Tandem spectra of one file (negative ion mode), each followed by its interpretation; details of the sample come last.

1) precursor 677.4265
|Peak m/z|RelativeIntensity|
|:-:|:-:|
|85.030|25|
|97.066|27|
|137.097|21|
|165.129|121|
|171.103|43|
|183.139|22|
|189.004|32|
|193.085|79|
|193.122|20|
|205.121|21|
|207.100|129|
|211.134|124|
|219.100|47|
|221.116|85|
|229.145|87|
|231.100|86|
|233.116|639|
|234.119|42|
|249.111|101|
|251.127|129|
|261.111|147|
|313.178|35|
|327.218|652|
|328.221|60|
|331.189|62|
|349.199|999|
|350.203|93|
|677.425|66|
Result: Assigned ions: 349.199 C18H30NaO5-, 327.218 C18H31O5-, 261.111 C13H18NaO4-, 251.127 C12H20NaO4-, 233.116 C12H18NaO3-, 207.100 C10H16NaO3-. Lipid FA 18:2;O3 (C18H32O5, [2M+Na-2H]-), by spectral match. Collision energy 27.5.

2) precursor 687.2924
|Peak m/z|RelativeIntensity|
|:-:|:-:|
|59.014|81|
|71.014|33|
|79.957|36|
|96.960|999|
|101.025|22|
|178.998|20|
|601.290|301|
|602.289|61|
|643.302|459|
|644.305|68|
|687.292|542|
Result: No confident match or formula. Collision energy 27.5.

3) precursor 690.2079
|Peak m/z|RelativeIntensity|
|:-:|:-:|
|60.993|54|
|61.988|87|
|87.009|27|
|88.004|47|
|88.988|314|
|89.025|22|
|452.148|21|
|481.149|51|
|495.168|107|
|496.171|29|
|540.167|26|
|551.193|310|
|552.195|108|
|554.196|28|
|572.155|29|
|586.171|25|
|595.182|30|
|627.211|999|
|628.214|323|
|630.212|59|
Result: No confident match or formula. Collision energy 27.5.

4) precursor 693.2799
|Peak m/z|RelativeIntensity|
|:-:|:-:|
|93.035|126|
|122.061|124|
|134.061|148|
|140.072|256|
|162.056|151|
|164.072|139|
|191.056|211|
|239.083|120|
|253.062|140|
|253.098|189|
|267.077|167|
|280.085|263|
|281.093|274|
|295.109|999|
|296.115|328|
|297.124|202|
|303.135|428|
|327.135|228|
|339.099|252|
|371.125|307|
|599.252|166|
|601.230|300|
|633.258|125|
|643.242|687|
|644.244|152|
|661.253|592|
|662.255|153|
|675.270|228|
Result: Fragment formulas: 643.242 C34H35N4O9-, 295.109 C17H15N2O3-. Ion formula C35H41N4O11-; adduct and structure open. (p = 0.91). Collision energy 27.5.

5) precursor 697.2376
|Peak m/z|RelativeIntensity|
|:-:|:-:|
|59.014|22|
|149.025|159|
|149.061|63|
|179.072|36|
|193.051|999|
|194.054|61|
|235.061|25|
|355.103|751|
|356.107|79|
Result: Unassigned. Collision energy 27.5.

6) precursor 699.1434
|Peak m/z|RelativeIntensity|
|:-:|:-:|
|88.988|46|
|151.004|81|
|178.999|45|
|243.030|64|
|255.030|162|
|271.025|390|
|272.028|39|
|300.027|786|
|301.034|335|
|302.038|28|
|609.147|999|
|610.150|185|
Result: Fragment formulas: 609.147 C27H29O16-, 243.030 C13H7O5-. Likely formula C28H30O18 ([M+HCOO]-, ion C29H31O20-). (p = 0.92). Collision energy 27.5.

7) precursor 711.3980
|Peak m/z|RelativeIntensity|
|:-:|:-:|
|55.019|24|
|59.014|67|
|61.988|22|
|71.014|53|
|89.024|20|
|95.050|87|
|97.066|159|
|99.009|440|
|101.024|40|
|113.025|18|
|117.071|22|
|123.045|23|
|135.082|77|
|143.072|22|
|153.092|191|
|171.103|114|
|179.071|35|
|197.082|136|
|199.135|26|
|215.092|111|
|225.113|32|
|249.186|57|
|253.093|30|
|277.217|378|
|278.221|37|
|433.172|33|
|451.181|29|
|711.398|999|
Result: Assigned ions: 277.217 C18H29O2-, 153.092 C9H13O2-, 99.009 C4H3O3-, 97.066 C6H9O-. Likely formula C37H60O13 ([M-H]-, ion C37H59O13-). (p = 0.98). Collision energy 27.5.

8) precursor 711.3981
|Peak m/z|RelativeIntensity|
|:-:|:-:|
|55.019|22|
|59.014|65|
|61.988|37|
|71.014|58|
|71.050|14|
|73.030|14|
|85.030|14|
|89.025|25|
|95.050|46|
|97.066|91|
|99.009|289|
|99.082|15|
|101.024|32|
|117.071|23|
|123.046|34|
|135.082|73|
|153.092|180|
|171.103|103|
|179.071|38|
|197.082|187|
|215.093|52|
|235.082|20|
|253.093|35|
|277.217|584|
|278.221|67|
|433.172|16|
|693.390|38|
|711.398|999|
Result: Fragment formulas: 277.217 C18H29O2-, 197.082 C10H13O4-, 153.092 C9H13O2-, 99.009 C4H3O3-. Likely formula C37H60O13 ([M-H]-, ion C37H59O13-). (p = 0.98). Collision energy 27.5.

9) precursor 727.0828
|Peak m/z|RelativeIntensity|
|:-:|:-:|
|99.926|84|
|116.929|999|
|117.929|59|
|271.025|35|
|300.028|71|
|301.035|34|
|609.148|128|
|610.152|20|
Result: Not annotated. Collision energy 27.5.

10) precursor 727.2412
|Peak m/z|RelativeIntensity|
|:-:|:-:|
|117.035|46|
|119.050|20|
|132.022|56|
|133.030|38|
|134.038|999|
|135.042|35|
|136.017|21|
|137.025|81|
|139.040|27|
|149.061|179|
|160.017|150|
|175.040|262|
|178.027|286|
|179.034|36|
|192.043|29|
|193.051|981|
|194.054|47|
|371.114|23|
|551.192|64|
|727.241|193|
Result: Unknown. Collision energy 27.5.

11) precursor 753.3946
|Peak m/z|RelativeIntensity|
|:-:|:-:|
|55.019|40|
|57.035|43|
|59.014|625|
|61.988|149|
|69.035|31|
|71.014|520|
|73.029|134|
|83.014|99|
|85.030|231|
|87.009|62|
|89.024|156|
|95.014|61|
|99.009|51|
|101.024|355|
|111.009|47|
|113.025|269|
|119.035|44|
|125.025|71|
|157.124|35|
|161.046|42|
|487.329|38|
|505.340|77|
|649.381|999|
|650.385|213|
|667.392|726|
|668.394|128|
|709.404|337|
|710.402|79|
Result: Ion formula C35H61O17-; adduct and structure open. (p = 0.96). Collision energy 27.5.

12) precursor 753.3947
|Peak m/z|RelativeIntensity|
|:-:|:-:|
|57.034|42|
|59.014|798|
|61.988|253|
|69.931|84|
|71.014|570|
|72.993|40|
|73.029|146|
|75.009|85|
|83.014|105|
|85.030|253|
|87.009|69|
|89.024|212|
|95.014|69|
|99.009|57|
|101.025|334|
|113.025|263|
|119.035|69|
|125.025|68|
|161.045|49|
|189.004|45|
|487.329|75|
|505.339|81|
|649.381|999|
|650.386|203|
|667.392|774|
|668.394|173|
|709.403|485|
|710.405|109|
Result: Peaks explained: 709.403 C34H61O15-, 667.392 C32H59O14-, 649.381 C32H57O13-, 101.025 C4H5O3-, 71.014 C3H3O2-, 59.014 C2H3O2-. Ion formula C35H61O17-; adduct and structure open. (p = 0.96). Collision energy 27.5.

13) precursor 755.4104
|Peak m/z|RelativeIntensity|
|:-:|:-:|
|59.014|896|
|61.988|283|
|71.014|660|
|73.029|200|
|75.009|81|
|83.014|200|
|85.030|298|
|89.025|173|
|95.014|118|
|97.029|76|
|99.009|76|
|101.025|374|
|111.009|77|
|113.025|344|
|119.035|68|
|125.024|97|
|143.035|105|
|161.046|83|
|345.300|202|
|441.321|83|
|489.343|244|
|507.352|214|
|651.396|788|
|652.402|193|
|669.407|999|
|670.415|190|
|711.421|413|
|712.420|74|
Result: Main product ions: 669.407 C32H61O14-, 59.014 C2H3O2-. Ion formula C35H63O17-; adduct and structure open. (p = 0.93). Collision energy 27.5.

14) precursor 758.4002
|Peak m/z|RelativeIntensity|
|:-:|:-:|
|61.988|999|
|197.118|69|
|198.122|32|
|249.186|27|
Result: Not annotated. Collision energy 27.5.

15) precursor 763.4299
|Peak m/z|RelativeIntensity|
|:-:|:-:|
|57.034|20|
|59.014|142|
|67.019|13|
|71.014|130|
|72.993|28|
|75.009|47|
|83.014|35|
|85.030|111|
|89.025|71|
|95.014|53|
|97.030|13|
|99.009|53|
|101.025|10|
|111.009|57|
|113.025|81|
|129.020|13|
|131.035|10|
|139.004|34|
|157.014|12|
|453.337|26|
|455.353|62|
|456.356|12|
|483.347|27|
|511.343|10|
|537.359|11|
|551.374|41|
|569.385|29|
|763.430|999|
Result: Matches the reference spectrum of Momordin Ic. Formula C41H64O13, ion [M-H]-, structure CC1(C)CCC2(C(=O)O)CCC3(C)C(=CCC4C5(C)CCC(OC6OC(C(=O)O)C(O)C(OC7OCC(O)C(O)C7O)C6O)C(C)(C)C5CCC43C)C2C1. Regioisomers cannot be ruled out by MS2. Collision energy 27.5.

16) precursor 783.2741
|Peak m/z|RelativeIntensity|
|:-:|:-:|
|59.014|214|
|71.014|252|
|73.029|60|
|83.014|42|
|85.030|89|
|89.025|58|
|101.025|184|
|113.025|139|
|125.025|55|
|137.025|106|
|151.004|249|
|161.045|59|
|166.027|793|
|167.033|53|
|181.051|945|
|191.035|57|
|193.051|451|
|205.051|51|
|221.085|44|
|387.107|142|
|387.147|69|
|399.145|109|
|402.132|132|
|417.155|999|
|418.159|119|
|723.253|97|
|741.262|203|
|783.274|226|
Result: Assigned ions: 417.155 C22H25O8-, 193.051 C10H9O4-, 181.051 C9H9O4-. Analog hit: a known compound | COc1cc(C2OCC3C(c4cc(OC)c(OC5OC(CO)C(O)C(O)C5OC5OC(C)C(O)C(O)C5O)c(OC)c4)OCC23)cc(OC)c1O | [M+HCOO]- | delta +12.0000 | +C. Formula C35H46O17, [M+HCOO]-. Treat the relationship as a lead only. Collision energy 27.5.

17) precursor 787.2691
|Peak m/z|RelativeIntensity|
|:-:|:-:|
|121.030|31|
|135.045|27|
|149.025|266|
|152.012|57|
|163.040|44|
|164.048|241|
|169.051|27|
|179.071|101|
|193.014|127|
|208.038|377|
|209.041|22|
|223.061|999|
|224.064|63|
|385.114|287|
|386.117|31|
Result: Fragment formulas: 385.114 C17H21O10-, 223.061 C11H11O5-, 149.025 C8H5O3-. Ion formula C35H47O20-; adduct and structure open. (p = 0.94). Collision energy 27.5.

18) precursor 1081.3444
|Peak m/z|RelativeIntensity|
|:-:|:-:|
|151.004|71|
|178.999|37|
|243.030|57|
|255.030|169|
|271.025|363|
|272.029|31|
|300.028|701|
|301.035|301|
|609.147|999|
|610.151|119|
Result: No annotation. Collision energy 27.5.

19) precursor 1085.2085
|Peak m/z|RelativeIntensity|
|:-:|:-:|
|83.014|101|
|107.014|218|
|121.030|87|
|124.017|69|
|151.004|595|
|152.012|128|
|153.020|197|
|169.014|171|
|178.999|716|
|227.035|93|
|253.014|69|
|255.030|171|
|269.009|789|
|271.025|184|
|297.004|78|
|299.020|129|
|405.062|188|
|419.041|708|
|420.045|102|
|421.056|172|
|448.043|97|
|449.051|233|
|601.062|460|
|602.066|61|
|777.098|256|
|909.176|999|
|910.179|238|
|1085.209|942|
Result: Not annotated. Collision energy 27.5.

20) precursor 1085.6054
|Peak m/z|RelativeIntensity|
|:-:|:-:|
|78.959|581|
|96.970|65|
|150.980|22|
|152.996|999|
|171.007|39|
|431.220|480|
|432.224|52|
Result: Not annotated. Collision energy 27.5.

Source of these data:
Source given for the study: Coriandrum sativum
Mass spectrometer: Q Exactive
Title: Reference metabolome of Coriandrum sativum, several tissues, redundant spectra removed
